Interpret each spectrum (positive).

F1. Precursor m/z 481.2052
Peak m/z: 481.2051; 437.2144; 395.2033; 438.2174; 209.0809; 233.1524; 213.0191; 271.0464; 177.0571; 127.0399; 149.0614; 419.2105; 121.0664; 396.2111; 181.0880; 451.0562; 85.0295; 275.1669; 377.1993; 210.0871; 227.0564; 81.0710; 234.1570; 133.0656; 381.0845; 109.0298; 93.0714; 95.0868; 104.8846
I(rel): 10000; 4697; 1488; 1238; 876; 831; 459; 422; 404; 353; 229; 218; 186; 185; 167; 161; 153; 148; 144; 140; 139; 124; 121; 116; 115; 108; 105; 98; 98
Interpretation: C22H34NaO10+; most likely C22H34O10 as [M+Na]+. No structure assigned. Elutes at 182 s.
Fragment ions: 127.0399 C6H7O3+ | 209.0809 C11H13O4+ | 233.1524 C13H22NaO2+ | 271.0464 C11H11O8+ | 395.2033 C19H32NaO7+ (C3H2O3 lost) | 437.2144 C21H34NaO8+ (CO2 lost) | 481.2051 precursor

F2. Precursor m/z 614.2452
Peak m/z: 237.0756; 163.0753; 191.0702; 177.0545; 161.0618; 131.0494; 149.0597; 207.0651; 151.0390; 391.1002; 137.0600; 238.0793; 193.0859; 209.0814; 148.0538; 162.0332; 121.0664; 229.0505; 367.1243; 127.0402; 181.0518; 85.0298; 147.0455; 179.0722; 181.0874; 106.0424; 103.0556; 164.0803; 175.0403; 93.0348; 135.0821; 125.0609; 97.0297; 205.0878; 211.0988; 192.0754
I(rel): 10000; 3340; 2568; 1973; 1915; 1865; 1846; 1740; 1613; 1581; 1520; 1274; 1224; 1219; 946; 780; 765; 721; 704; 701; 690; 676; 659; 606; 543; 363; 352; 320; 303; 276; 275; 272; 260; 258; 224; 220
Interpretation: C28H40NO14+; most likely C28H36O14 as [M+NH4]+. No structure assigned. Elutes at 183 s.
Fragment ions: 127.0402 C6H7O3+ | 131.0494 C9H7O+ | 137.0600 C8H9O2+ | 149.0597 C9H9O2+ | 151.0390 C8H7O3+ | 163.0753 C10H11O2+ | 177.0545 C10H9O3+ | 191.0702 C11H11O3+ | 193.0859 C11H13O3+ | 207.0651 C11H11O4+ | 209.0814 C11H13O4+ | 229.0505 C13H9O4+ | 237.0756 C12H13O5+ | 367.1243 C14H23O11+

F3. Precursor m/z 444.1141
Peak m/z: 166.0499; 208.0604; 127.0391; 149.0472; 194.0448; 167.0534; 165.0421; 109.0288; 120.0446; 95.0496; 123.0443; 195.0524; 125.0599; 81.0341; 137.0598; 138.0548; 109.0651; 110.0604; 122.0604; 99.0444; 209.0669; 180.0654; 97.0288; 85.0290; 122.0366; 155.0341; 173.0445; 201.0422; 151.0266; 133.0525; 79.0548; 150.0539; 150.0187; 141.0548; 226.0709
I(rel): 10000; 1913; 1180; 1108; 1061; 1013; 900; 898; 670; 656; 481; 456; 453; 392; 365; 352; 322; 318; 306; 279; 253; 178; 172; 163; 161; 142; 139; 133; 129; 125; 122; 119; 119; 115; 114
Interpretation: Tentative composition C18H22NO12+. Elutes at 184 s.
Fragment ions: 95.0496 C6H7O+ | 109.0288 C6H5O2+ | 120.0446 C7H6NO+ | 123.0443 C7H7O2+ | 125.0599 C7H9O2+ | 127.0391 C6H7O3+ | 149.0472 C8H7NO2+• | 166.0499 C8H8NO3+ | 194.0448 C9H8NO4+ | 208.0604 C10H10NO4+

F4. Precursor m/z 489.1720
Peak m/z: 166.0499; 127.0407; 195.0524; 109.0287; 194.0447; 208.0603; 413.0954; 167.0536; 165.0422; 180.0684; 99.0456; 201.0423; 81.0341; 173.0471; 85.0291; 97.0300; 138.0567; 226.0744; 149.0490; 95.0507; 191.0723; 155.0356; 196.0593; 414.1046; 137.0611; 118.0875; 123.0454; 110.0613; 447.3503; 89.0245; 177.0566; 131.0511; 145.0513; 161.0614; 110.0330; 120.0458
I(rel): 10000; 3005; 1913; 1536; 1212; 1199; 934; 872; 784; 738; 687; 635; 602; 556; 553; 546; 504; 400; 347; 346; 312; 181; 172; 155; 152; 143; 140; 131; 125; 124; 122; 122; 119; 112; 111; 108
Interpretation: C20H29N2O12+; most likely C20H25NO12 as [M+NH4]+. No structure assigned. Elutes at 189 s.
Fragment ions: 81.0341 C5H5O+ | 85.0291 C4H5O2+ | 109.0287 C6H5O2+ | 166.0499 C8H8NO3+ | 194.0447 C9H8NO4+ | 195.0524 C9H9NO4+• | 208.0603 C10H10NO4+

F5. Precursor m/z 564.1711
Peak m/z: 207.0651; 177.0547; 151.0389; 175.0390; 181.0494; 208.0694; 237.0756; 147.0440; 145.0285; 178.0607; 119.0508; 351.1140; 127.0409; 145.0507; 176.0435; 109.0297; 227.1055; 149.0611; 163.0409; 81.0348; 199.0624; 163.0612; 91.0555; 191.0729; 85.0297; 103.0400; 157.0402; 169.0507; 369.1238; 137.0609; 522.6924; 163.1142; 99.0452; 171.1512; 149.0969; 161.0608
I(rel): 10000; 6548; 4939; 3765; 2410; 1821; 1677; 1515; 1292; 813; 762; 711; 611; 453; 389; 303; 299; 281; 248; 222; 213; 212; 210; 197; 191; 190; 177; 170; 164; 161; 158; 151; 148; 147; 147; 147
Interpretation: The ion is C26H30NO13+. Elutes at 192 s.
Fragment ions: 145.0285 C9H5O2+ | 145.0507 C6H9O4+ | 147.0440 C9H7O2+ | 151.0389 C8H7O3+ | 175.0390 C10H7O3+ | 177.0547 C10H9O3+ | 181.0494 C9H9O4+ | 207.0651 C11H11O4+ | 237.0756 C12H13O5+

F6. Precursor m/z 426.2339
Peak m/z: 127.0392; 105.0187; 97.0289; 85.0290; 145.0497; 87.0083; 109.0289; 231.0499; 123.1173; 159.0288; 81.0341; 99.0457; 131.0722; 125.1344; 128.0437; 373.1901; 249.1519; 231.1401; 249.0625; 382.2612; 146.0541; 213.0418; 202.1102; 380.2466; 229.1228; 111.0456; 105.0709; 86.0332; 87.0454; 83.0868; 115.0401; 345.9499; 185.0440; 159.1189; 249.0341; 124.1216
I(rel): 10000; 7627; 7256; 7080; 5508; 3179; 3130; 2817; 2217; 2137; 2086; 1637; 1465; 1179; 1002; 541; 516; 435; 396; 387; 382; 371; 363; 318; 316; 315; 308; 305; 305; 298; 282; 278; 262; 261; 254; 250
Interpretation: C18H36NO10+; most likely C18H32O10 as [M+NH4]+. No structure assigned. Likely class: Fatty Acyls. Elutes at 197 s.
Fragment ions: 81.0341 C5H5O+ | 85.0290 C4H5O2+ | 87.0083 C3H3O3+ | 97.0289 C5H5O2+ | 105.0187 C3H5O4+ | 109.0289 C6H5O2+ | 123.1173 C9H15+ | 127.0392 C6H7O3+ | 145.0497 C6H9O4+ | 159.0288 C6H7O5+ | 231.0499 C9H11O7+ (C9H25NO3 lost)

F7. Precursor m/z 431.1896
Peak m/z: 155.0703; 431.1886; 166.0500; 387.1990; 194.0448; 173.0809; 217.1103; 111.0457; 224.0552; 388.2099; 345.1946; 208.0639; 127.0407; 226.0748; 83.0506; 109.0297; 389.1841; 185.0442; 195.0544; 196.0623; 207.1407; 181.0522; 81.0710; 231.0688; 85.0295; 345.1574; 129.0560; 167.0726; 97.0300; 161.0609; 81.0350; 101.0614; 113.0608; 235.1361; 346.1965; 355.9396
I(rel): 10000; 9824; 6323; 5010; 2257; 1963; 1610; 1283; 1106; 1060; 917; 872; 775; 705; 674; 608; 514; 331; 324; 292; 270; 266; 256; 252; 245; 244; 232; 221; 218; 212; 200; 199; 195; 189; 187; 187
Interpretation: C18H32NaO10+; most likely C18H32O10 as [M+Na]+. No structure assigned. This ion alone may not settle the call. Elutes at 197 s.
Fragment ions: 155.0703 C8H11O3+ | 173.0809 C8H13O4+ | 387.1990 C17H32NaO8+ (CO2 lost) | 431.1886 precursor

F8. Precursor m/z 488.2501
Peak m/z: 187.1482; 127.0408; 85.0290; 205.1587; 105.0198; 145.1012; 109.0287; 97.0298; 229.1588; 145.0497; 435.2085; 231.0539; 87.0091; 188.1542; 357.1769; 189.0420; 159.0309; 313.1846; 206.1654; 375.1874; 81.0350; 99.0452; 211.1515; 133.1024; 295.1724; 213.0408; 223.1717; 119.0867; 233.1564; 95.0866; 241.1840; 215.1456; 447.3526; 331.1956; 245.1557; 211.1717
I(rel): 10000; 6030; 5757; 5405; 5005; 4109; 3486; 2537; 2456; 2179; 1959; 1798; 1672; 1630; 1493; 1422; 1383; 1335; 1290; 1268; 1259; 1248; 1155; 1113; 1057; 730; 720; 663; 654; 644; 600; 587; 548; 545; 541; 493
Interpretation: C23H38NO10+; most likely C23H34O10 as [M+NH4]+. No structure assigned. Elutes at 201 s.
Fragment ions: 85.0290 C4H5O2+ | 95.0866 C7H11+ | 99.0452 C5H7O2+ | 109.0287 C6H5O2+ | 119.0867 C9H11+ | 133.1024 C10H13+ | 145.0497 C6H9O4+ | 145.1012 C11H13+ | 187.1482 C14H19+ | 189.0420 C10H7NO3+• | 205.1587 C14H21O+ | 213.0408 C9H9O6+ | 229.1588 C16H21O+ | 231.0539 C12H9NO4+• | 357.1769 C14H29O10+ (C9H9N lost)

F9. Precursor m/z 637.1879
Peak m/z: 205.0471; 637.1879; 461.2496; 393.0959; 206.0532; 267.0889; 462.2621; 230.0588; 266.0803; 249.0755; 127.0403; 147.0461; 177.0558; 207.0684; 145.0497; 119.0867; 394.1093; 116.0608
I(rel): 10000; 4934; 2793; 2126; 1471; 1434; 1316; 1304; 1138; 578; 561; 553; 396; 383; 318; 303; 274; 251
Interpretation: C31H34NaO13+; most likely C31H34O13 as [M+Na]+. No structure assigned. Elutes at 206 s.
Fragment ions: 205.0471 C9H10NaO4+ | 230.0588 C13H10O4+• | 249.0755 C13H13O5+ | 266.0803 C13H14O6+• | 393.0959 C20H18NaO7+ | 637.1879 precursor

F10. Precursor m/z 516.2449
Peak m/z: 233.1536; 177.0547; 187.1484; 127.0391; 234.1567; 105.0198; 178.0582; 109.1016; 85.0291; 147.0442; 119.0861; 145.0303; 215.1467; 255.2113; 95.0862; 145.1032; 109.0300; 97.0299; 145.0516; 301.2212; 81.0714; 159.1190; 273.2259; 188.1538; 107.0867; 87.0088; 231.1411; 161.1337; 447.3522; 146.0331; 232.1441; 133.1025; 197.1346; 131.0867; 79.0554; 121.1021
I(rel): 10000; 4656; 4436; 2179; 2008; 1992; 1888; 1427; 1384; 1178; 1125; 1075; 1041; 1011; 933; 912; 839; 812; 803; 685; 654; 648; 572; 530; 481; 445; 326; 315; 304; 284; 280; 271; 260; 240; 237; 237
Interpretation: C24H38NO11+; most likely C24H34O11 as [M+NH4]+. No structure assigned. Elutes at 214 s.
Fragment ions: 85.0291 C4H5O2+ | 87.0088 C3H3O3+ | 95.0862 C7H11+ | 107.0867 C8H11+ | 109.1016 C8H13+ | 119.0861 C9H11+ | 127.0391 C6H7O3+ | 147.0442 C9H7O2+ | 177.0547 C10H9O3+ | 187.1484 C14H19+ | 233.1536 C15H21O2+ | 255.2113 C19H27+

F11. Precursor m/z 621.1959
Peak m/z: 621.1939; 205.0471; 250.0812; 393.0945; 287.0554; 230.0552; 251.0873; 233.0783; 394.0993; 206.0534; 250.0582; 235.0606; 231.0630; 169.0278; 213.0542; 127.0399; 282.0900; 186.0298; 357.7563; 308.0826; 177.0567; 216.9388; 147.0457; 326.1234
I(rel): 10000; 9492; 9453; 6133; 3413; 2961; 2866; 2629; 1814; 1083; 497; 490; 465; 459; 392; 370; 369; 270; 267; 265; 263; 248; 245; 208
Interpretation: C31H34NaO12+; most likely C31H34O12 as [M+Na]+. No structure assigned. Elutes at 218 s.
Structure candidates for C31H34O12 [M+Na]+, most likely first: COc1cc(C(O)C(CO)Oc2c(OC)cc(C3Oc4c(O)cc(C=CC=O)cc4C3CO)cc2OC)cc(OC)c1O (in silico) 0.12 | COc1cc(C(O)C(CO)Oc2c(OC)cc(C3Oc4c(OC)cc(C=CC(=O)O)cc4C3CO)cc2OC)ccc1O (in silico) 0.03 | other 0.85
Fragment ions: 205.0471 C9H10NaO4+ | 213.0542 C13H9O3+ | 230.0552 C11H11NaO4+• | 231.0630 C11H12NaO4+ | 233.0783 C11H14NaO4+ | 235.0606 C12H11O5+ | 250.0812 C11H15NaO5+• | 287.0554 C15H11O6+ | 393.0945 C20H18NaO7+ | 621.1939 precursor

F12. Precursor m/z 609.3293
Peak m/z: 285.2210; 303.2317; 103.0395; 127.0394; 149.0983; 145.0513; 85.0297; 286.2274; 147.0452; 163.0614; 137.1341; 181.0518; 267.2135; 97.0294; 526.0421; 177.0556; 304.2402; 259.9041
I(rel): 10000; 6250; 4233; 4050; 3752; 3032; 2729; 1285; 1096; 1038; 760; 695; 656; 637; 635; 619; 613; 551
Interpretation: The ion is C32H49O11+. Elutes at 227 s.
Fragment ions: 97.0294 C5H5O2+ | 103.0395 C4H7O3+ | 127.0394 C6H7O3+ | 147.0452 C9H7O2+ | 163.0614 C6H11O5+ | 177.0556 C10H9O3+ | 285.2210 C20H29O+ | 303.2317 C20H31O2+

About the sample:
Species: Zea mays
Instrument: Q-Exactive
Health: healthy
Method: Q-Exactive LC-MS/MS
Dataset: 3D-Maize I
